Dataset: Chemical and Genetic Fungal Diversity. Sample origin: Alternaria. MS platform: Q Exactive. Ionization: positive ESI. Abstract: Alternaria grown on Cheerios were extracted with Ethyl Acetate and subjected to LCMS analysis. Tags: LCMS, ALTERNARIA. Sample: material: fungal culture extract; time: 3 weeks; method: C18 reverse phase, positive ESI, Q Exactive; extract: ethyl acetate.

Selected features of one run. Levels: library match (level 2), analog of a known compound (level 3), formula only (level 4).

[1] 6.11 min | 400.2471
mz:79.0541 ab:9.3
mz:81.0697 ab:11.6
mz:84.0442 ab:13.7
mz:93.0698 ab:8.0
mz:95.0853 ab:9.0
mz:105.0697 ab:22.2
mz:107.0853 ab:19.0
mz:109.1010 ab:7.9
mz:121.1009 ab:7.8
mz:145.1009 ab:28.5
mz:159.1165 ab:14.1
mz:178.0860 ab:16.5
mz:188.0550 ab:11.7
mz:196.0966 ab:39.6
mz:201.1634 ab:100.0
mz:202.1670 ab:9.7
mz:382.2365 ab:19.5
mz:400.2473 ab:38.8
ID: Altersetin, C24H33NO4, [M+H]+, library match (level 2). SMILES CC=CC=CC1C=CC2CC(C)CCC2C1(C)C(O)=C1C(=O)C(C(C)O)N=C1O Ambiguous: CC=CC=CC1C=CC2CC(C)CCC2C1(C)C(=O)c1c(O)[nH]c(C(C)O)c1O fits too. Compound class: Pyrrolines.
Annotated peaks: 79.0541 C6H7+; 81.0697 C6H9+; 84.0442 C4H6NO+; 93.0698 C7H9+; 95.0853 C7H11+; 105.0697 C8H9+; 107.0853 C8H11+; 109.1010 C8H13+; 121.1009 C9H13+; 145.1009 C11H13+; 159.1165 C12H15+; 178.0860 C10H12NO2+; 196.0966 C10H14NO3+; 201.1634 C15H21+; 382.2365 C24H32NO3+; 400.2473 precursor

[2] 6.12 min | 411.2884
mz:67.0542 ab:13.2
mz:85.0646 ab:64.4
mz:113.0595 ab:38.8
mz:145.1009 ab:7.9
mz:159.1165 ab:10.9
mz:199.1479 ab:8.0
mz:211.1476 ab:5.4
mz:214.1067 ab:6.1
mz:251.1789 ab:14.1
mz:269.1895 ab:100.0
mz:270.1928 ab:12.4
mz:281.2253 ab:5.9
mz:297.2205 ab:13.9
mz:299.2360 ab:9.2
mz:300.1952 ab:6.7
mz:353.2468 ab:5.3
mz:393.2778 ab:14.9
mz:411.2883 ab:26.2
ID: Ion formula C27H39O3+; adduct and structure open. Class: Steroids and steroid derivatives.
Annotated peaks: 67.0542 C5H7+; 85.0646 C5H9O+; 113.0595 C6H9O2+; 145.1009 C11H13+; 159.1165 C12H15+; 199.1479 C15H19+; 211.1476 C16H19+; 251.1789 C19H23+; 269.1895 C19H25O+; 281.2253 C21H29+; 297.2205 C21H29O+; 299.2360 C21H31O+; 353.2468 C24H33O2+; 393.2778 C27H37O2+; 411.2883 precursor

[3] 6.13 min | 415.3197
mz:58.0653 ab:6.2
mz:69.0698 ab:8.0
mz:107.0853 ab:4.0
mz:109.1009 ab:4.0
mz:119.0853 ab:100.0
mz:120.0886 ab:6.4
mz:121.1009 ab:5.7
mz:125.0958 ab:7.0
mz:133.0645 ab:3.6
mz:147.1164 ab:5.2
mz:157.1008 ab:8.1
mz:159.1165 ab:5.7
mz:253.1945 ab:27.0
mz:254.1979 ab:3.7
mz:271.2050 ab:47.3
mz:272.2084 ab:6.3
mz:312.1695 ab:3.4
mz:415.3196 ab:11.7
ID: Formula C27H42O3, ion [M+H]+. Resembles diosgenin (C1C2=CCC3C(CCC4(C)C3CC3OC5(CCC(C)CO5)C(C)C34)C2(C)CCC1O) but not peak for peak; possibly an isomer. Class: Lipids and lipid-like molecules > Prenol lipids.
Annotated peaks: 107.0853 C8H11+; 109.1009 C8H13+; 119.0853 C9H11+; 121.1009 C9H13+; 147.1164 C11H15+; 157.1008 C12H13+; 159.1165 C12H15+; 253.1945 C19H25+; 271.2050 C19H27O+; 415.3196 precursor

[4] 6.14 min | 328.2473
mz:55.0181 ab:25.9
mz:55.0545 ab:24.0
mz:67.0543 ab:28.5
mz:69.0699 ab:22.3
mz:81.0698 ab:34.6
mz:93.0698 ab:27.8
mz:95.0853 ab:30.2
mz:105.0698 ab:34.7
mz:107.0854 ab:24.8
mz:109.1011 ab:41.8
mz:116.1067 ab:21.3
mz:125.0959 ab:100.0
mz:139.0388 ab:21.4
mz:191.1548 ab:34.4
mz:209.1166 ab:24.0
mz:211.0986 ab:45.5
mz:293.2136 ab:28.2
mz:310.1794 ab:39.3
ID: Ion formula C18H34NO4+; adduct and structure open.
Annotated peaks: 55.0181 C3H3O+; 55.0545 C4H7+; 67.0543 C5H7+; 69.0699 C5H9+; 81.0698 C6H9+; 93.0698 C7H9+; 95.0853 C7H11+; 105.0698 C8H9+; 107.0854 C8H11+; 109.1011 C8H13+; 125.0959 C8H13O+; 139.0388 C7H7O3+

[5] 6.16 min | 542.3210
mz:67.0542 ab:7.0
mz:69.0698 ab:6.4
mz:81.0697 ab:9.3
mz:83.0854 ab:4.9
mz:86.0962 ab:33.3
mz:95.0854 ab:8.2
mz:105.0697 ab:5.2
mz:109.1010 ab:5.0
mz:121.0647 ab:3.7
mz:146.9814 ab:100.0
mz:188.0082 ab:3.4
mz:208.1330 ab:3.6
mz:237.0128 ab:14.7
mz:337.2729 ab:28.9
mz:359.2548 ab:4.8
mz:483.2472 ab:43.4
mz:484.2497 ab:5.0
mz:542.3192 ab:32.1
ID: C26H50NNaO7P+; most likely C26H50NO7P as [M+Na]+. No structure assigned. Class: Glycerophospholipids.
Annotated peaks: 67.0542 C5H7+; 69.0698 C5H9+; 81.0697 C6H9+; 83.0854 C6H11+; 86.0962 C5H12N+; 95.0854 C7H11+; 105.0697 C8H9+; 109.1010 C8H13+; 146.9814 C2H5NaO4P+; 237.0128 C5H11NaO7P+; 337.2729 C21H37O3+; 359.2548 C21H36NaO3+; 483.2472 C23H41NaO7P+; 542.3192 precursor

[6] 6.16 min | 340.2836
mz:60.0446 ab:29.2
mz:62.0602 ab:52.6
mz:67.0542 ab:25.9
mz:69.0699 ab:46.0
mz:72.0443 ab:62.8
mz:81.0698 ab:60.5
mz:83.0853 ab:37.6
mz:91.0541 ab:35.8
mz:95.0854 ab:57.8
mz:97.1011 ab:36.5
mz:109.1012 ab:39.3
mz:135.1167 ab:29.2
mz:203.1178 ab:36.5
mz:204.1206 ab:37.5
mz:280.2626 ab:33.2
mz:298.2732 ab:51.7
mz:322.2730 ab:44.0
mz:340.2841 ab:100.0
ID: C20H38NO3+; most likely C20H37NO3 as [M+H]+. No structure assigned.
Annotated peaks: 60.0446 C2H6NO+; 62.0602 C2H8NO+; 67.0542 C5H7+; 69.0699 C5H9+; 72.0443 C3H6NO+; 81.0698 C6H9+; 83.0853 C6H11+; 91.0541 C7H7+; 95.0854 C7H11+; 97.1011 C7H13+; 109.1012 C8H13+; 135.1167 C10H15+; 280.2626 C18H34NO+; 298.2732 C18H36NO2+; 322.2730 C20H36NO2+; 340.2841 precursor

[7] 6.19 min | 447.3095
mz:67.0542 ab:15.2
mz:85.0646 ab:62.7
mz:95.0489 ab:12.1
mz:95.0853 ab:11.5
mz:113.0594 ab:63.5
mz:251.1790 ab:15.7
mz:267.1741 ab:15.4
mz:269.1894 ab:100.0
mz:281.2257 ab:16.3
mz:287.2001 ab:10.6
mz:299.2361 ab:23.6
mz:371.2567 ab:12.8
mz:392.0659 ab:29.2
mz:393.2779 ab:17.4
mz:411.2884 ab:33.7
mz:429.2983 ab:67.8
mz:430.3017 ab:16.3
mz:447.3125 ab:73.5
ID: No confident match or formula.

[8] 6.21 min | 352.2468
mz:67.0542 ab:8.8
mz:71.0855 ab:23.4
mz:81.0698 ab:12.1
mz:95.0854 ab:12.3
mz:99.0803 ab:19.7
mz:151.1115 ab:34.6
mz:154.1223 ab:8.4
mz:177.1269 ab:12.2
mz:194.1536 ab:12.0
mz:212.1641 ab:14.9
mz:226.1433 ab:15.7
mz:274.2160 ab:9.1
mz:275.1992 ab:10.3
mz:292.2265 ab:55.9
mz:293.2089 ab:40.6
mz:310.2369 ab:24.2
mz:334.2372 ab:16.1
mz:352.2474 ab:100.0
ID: Ion formula C20H34NO4+; adduct and structure open.
Annotated peaks: 67.0542 C5H7+; 71.0855 C5H11+; 81.0698 C6H9+; 95.0854 C7H11+; 99.0803 C6H11O+; 151.1115 C10H15O+; 154.1223 C9H16NO+; 177.1269 C12H17O+; 194.1536 C12H20NO+; 212.1641 C12H22NO2+; 226.1433 C12H20NO3+; 274.2160 C18H28NO+; 275.1992 C18H27O2+; 292.2265 C18H30NO2+; 310.2369 C18H32NO3+; 334.2372 C20H32NO3+; 352.2474 precursor

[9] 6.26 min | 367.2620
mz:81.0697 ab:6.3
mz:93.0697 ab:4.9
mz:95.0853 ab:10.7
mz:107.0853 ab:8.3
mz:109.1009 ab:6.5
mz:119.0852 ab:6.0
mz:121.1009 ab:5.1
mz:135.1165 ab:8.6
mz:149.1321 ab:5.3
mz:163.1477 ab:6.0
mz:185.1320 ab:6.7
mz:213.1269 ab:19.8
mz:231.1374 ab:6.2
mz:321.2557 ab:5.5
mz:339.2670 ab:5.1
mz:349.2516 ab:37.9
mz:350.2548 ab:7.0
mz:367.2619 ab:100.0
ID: Ion formula C25H35O2+; adduct and structure open. Class: Prenol lipids.
Annotated peaks: 81.0697 C6H9+; 93.0697 C7H9+; 95.0853 C7H11+; 107.0853 C8H11+; 109.1009 C8H13+; 119.0852 C9H11+; 121.1009 C9H13+; 135.1165 C10H15+; 149.1321 C11H17+; 163.1477 C12H19+; 185.1320 C14H17+; 213.1269 C15H17O+; 231.1374 C15H19O2+; 339.2670 C24H35O+; 349.2516 C25H33O+; 367.2619 precursor

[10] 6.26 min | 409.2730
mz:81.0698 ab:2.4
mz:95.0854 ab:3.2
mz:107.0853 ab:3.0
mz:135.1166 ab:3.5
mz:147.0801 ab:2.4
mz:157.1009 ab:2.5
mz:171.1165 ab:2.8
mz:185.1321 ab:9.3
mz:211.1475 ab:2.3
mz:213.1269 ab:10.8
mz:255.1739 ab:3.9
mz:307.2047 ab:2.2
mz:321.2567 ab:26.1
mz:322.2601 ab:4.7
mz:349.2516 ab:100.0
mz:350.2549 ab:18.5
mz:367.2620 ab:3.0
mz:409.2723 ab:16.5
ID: Ion formula C27H37O3+; adduct and structure open.
Annotated peaks: 185.1321 C14H17+; 213.1269 C15H17O+; 321.2567 C24H33+; 349.2516 C25H33O+; 409.2723 precursor

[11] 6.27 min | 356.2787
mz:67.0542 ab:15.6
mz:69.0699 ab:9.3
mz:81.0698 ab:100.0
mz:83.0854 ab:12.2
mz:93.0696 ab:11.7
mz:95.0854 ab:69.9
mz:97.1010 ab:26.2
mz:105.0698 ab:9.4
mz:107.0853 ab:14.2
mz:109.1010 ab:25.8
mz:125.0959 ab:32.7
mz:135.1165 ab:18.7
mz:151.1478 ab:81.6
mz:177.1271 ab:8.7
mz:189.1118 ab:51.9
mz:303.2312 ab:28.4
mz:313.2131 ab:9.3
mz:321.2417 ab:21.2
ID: C20H38NO4+; most likely C20H34O4 as [M+NH4]+. No structure assigned.
Annotated peaks: 67.0542 C5H7+; 69.0699 C5H9+; 81.0698 C6H9+; 83.0854 C6H11+; 93.0696 C7H9+; 95.0854 C7H11+; 97.1010 C7H13+; 105.0698 C8H9+; 107.0853 C8H11+; 109.1010 C8H13+; 125.0959 C8H13O+; 135.1165 C10H15+; 151.1478 C11H19+; 177.1271 C12H17O+; 189.1118 C9H17O4+; 303.2312 C20H31O2+; 321.2417 C20H33O3+

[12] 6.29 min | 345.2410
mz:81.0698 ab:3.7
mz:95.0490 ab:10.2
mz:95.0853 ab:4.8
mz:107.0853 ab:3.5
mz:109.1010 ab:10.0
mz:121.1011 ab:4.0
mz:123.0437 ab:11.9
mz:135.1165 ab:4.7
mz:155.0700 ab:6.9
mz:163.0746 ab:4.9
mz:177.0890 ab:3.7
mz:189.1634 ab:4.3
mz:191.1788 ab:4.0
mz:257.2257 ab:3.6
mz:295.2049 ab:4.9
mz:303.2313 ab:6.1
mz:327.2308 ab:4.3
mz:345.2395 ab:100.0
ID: No annotation.

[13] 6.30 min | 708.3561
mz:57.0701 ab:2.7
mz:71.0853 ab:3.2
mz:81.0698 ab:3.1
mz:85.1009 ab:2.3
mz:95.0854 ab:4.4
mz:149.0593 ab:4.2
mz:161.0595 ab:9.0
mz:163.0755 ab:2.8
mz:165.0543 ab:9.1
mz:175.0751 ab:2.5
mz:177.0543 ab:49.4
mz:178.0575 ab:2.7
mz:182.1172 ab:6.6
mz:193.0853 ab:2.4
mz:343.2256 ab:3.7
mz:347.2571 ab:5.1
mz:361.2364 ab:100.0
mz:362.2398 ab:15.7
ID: Not annotated.

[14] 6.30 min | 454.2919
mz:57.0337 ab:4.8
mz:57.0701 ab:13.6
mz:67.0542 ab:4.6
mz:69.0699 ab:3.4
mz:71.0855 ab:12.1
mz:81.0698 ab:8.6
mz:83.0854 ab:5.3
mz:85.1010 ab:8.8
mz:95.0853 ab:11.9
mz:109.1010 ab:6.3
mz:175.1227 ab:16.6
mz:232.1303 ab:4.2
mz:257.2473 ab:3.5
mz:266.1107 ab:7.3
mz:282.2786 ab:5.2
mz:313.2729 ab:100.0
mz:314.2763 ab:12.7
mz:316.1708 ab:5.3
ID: Lipid: LPE 16:0 (C21H44NO7P, [M+H]+).
Annotated peaks: 57.0337 C3H5O+; 57.0701 C4H9+; 67.0542 C5H7+; 71.0855 C5H11+; 81.0698 C6H9+; 83.0854 C6H11+; 85.1010 C6H13+; 95.0853 C7H11+; 109.1010 C8H13+; 282.2786 C18H36NO+; 313.2729 C19H37O3+

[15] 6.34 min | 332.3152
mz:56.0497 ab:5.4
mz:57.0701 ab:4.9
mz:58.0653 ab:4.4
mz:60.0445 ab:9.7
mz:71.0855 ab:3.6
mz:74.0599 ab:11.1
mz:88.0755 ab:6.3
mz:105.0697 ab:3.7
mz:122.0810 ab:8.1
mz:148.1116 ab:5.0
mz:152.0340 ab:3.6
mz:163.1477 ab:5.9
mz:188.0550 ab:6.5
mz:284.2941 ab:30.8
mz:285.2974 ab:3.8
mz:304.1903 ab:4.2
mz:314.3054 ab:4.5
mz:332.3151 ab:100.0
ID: Tentative composition C19H42NO3+.
Annotated peaks: 56.0497 C3H6N+; 57.0701 C4H9+; 58.0653 C3H8N+; 60.0445 C2H6NO+; 71.0855 C5H11+; 74.0599 C3H8NO+; 88.0755 C4H10NO+; 105.0697 C8H9+; 122.0810 C4H12NO3+; 163.1477 C12H19+; 284.2941 C18H38NO+; 314.3054 C19H40NO2+; 332.3151 precursor

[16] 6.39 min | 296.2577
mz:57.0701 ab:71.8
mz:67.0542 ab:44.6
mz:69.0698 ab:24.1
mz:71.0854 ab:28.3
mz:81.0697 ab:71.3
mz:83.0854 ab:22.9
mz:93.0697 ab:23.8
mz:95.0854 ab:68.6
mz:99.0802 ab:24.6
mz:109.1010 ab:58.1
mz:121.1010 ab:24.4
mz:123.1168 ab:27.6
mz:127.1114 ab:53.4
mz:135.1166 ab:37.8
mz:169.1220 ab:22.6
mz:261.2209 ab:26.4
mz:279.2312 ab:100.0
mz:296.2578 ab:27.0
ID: Ion formula C18H34NO2+; adduct and structure open.
Annotated peaks: 57.0701 C4H9+; 67.0542 C5H7+; 69.0698 C5H9+; 71.0854 C5H11+; 81.0697 C6H9+; 83.0854 C6H11+; 93.0697 C7H9+; 95.0854 C7H11+; 99.0802 C6H11O+; 109.1010 C8H13+; 121.1010 C9H13+; 123.1168 C9H15+; 127.1114 C8H15O+; 135.1166 C10H15+; 169.1220 C10H17O2+; 261.2209 C18H29O+; 279.2312 C18H31O2+; 296.2578 precursor

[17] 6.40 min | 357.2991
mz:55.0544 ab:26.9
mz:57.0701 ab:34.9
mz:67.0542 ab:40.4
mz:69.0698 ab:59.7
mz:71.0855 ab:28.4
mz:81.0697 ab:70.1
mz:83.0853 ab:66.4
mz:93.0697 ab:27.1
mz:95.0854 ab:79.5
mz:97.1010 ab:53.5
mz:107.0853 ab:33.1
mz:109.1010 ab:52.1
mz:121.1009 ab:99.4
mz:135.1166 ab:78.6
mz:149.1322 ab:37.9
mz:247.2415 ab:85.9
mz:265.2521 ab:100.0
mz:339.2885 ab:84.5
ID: MG 18:1, C21H40O4, [M+H]+ (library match). Class: monoacylglycerol.
Annotated peaks: 55.0544 C4H7+; 57.0701 C4H9+; 67.0542 C5H7+; 69.0698 C5H9+; 71.0855 C5H11+; 81.0697 C6H9+; 83.0853 C6H11+; 93.0697 C7H9+; 95.0854 C7H11+; 97.1010 C7H13+; 107.0853 C8H11+; 109.1010 C8H13+; 121.1009 C9H13+; 135.1166 C10H15+; 149.1322 C11H17+; 247.2415 C18H31+; 265.2521 C18H33O+; 339.2885 C21H39O3+

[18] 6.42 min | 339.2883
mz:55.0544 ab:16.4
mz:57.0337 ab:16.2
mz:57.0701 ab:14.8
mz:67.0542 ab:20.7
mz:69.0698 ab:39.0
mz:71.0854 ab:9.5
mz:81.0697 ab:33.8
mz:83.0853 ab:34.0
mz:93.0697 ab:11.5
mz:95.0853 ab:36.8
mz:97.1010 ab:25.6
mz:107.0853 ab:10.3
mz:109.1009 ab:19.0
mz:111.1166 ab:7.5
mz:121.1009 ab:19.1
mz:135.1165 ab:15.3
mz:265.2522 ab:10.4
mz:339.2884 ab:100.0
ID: Ion formula C21H39O3+; adduct and structure open. Class: Glycerolipids.
Annotated peaks: 55.0544 C4H7+; 57.0337 C3H5O+; 57.0701 C4H9+; 67.0542 C5H7+; 69.0698 C5H9+; 71.0854 C5H11+; 81.0697 C6H9+; 83.0853 C6H11+; 93.0697 C7H9+; 95.0853 C7H11+; 97.1010 C7H13+; 107.0853 C8H11+; 109.1009 C8H13+; 111.1166 C8H15+; 121.1009 C9H13+; 135.1165 C10H15+; 265.2522 C18H33O+; 339.2884 precursor

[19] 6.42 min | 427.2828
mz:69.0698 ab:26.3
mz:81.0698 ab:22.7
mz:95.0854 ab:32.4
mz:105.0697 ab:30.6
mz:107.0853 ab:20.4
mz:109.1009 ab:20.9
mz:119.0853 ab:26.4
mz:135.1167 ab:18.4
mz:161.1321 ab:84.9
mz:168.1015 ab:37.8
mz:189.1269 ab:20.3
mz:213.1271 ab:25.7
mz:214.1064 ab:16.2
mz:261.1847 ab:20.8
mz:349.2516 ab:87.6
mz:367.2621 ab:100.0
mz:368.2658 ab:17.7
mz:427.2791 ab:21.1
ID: Ion formula C27H39O4+; adduct and structure open.
Annotated peaks: 69.0698 C5H9+; 81.0698 C6H9+; 95.0854 C7H11+; 105.0697 C8H9+; 107.0853 C8H11+; 109.1009 C8H13+; 119.0853 C9H11+; 135.1167 C10H15+; 161.1321 C12H17+; 189.1269 C13H17O+; 213.1271 C15H17O+; 261.1847 C17H25O2+; 349.2516 C25H33O+; 367.2621 C25H35O2+; 427.2791 precursor

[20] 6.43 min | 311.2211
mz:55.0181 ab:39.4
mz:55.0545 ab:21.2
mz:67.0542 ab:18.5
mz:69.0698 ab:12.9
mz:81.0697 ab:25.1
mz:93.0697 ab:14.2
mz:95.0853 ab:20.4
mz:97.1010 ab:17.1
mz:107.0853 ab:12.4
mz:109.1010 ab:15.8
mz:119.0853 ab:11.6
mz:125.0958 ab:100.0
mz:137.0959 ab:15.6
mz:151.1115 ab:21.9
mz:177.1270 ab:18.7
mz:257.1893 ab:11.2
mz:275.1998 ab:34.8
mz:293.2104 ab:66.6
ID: Ion formula C18H31O4+; adduct and structure open.
Annotated peaks: 55.0181 C3H3O+; 55.0545 C4H7+; 67.0542 C5H7+; 69.0698 C5H9+; 81.0697 C6H9+; 93.0697 C7H9+; 95.0853 C7H11+; 97.1010 C7H13+; 107.0853 C8H11+; 109.1010 C8H13+; 119.0853 C9H11+; 125.0958 C8H13O+; 137.0959 C9H13O+; 151.1115 C10H15O+; 177.1270 C12H17O+; 257.1893 C18H25O+; 275.1998 C18H27O2+; 293.2104 C18H29O3+

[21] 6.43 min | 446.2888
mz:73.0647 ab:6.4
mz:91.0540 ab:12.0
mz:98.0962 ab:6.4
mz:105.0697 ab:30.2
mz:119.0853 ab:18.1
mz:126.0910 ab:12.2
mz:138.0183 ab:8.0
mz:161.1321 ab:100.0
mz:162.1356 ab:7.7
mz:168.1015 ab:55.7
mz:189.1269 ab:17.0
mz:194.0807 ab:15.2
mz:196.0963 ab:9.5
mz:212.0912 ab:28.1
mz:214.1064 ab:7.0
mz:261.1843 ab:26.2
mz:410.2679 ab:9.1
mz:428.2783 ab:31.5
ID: Ion formula C26H40NO5+; adduct and structure open.
Annotated peaks: 73.0647 C4H9O+; 91.0540 C7H7+; 98.0962 C6H12N+; 105.0697 C8H9+; 119.0853 C9H11+; 126.0910 C7H12NO+; 138.0183 C6H4NO3+; 161.1321 C12H17+; 168.1015 C9H14NO2+; 189.1269 C13H17O+; 194.0807 C10H12NO3+; 196.0963 C10H14NO3+; 212.0912 C10H14NO4+; 214.1064 C10H16NO4+; 261.1843 C17H25O2+; 410.2679 C26H36NO3+; 428.2783 C26H38NO4+

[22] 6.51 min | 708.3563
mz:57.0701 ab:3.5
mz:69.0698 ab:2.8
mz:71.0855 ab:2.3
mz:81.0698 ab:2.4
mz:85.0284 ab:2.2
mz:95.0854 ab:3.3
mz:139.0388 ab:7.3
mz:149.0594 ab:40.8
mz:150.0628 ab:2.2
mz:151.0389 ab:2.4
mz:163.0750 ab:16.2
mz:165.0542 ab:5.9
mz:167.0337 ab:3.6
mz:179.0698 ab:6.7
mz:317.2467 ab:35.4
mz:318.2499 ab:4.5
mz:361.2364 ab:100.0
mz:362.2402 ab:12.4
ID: Not annotated.

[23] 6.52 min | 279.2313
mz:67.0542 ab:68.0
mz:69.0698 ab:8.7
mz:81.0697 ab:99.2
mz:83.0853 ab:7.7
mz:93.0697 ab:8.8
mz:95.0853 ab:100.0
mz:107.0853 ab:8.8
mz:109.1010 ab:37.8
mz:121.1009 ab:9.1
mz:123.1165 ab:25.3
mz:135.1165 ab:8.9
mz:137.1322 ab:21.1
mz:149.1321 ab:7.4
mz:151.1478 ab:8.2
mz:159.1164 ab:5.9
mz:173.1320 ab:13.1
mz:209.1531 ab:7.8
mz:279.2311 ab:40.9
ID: Ion formula C18H31O2+; adduct and structure open. Class: Fatty Acyls.
Annotated peaks: 67.0542 C5H7+; 69.0698 C5H9+; 81.0697 C6H9+; 83.0853 C6H11+; 93.0697 C7H9+; 95.0853 C7H11+; 107.0853 C8H11+; 109.1010 C8H13+; 121.1009 C9H13+; 123.1165 C9H15+; 135.1165 C10H15+; 137.1322 C10H17+; 149.1321 C11H17+; 151.1478 C11H19+; 209.1531 C13H21O2+; 279.2311 precursor

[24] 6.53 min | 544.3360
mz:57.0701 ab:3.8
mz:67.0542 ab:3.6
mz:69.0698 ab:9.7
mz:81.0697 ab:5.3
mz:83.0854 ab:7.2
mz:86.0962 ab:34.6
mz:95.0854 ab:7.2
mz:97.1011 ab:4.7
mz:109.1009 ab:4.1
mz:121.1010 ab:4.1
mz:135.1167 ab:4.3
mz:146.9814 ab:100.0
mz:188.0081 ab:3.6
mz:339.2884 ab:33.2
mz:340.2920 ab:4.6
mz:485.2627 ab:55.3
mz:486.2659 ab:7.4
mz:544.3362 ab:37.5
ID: Lipid LPC 18:1 (C26H52NO7P, [M+Na]+); chains and positions are not fixed.
Annotated peaks: 69.0698 C5H9+; 81.0697 C6H9+; 83.0854 C6H11+; 86.0962 C5H12N+; 95.0854 C7H11+; 97.1011 C7H13+; 109.1009 C8H13+; 121.1010 C9H13+; 135.1167 C10H15+; 146.9814 C2H5NaO4P+; 339.2884 C21H39O3+; 485.2627 C23H43NaO7P+; 544.3362 precursor

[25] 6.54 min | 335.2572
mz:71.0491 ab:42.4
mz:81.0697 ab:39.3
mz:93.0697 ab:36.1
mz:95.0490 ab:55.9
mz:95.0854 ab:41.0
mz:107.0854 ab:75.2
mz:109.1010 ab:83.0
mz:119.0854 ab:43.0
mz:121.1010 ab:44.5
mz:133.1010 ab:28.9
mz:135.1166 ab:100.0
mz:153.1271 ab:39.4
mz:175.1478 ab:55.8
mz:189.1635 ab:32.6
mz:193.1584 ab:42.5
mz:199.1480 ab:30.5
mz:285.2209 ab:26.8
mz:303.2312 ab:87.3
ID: Ion formula C21H35O3+; adduct and structure open.
Annotated peaks: 71.0491 C4H7O+; 81.0697 C6H9+; 93.0697 C7H9+; 95.0490 C6H7O+; 95.0854 C7H11+; 107.0854 C8H11+; 109.1010 C8H13+; 119.0854 C9H11+; 121.1010 C9H13+; 133.1010 C10H13+; 135.1166 C10H15+; 153.1271 C10H17O+; 175.1478 C13H19+; 189.1635 C14H21+; 193.1584 C13H21O+; 285.2209 C20H29O+; 303.2312 C20H31O2+

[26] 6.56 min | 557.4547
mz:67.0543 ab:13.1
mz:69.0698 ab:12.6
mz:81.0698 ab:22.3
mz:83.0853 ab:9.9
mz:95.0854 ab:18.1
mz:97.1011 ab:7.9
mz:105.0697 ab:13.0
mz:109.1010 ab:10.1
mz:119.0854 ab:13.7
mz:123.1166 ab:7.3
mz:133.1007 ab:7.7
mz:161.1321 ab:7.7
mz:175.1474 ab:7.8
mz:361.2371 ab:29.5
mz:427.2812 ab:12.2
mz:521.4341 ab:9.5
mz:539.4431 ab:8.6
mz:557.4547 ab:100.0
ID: Tentative composition C36H61O4+.
Annotated peaks: 67.0543 C5H7+; 69.0698 C5H9+; 81.0698 C6H9+; 83.0853 C6H11+; 95.0854 C7H11+; 97.1011 C7H13+; 105.0697 C8H9+; 109.1010 C8H13+; 119.0854 C9H11+; 123.1166 C9H15+; 133.1007 C10H13+; 161.1321 C12H17+; 175.1474 C13H19+; 361.2371 C22H33O4+; 521.4341 C36H57O2+; 539.4431 C36H59O3+; 557.4547 precursor

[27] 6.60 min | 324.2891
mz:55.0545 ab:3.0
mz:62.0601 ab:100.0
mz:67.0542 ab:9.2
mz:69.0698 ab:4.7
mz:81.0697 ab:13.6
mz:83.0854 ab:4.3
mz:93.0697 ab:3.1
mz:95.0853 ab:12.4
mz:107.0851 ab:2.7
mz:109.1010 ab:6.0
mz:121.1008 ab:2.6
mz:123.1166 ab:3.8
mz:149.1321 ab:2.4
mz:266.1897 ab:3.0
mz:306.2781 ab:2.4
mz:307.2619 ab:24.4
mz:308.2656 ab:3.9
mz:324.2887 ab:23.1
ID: Lipid NAE 18:2 (C20H37NO2, [M+H]+); chains and positions are not fixed.
Annotated peaks: 62.0601 C2H8NO+; 67.0542 C5H7+; 69.0698 C5H9+; 81.0697 C6H9+; 83.0854 C6H11+; 95.0853 C7H11+; 109.1010 C8H13+; 307.2619 C20H35O2+; 324.2887 precursor

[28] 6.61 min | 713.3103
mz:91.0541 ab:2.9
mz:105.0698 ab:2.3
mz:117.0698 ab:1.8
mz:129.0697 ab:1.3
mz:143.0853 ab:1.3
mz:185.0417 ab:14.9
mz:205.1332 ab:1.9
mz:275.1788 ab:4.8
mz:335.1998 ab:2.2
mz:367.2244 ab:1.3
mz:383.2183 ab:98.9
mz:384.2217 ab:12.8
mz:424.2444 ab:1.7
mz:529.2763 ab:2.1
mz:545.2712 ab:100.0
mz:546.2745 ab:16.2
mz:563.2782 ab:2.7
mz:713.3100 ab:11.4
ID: Not annotated.

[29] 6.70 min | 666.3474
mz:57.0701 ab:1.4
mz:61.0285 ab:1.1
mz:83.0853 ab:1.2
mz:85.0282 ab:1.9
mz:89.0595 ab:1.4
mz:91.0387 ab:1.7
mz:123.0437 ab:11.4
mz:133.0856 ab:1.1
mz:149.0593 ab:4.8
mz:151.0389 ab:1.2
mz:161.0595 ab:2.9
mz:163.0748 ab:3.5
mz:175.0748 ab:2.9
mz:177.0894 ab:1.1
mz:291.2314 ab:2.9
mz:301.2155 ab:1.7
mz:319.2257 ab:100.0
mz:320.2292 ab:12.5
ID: Unassigned.
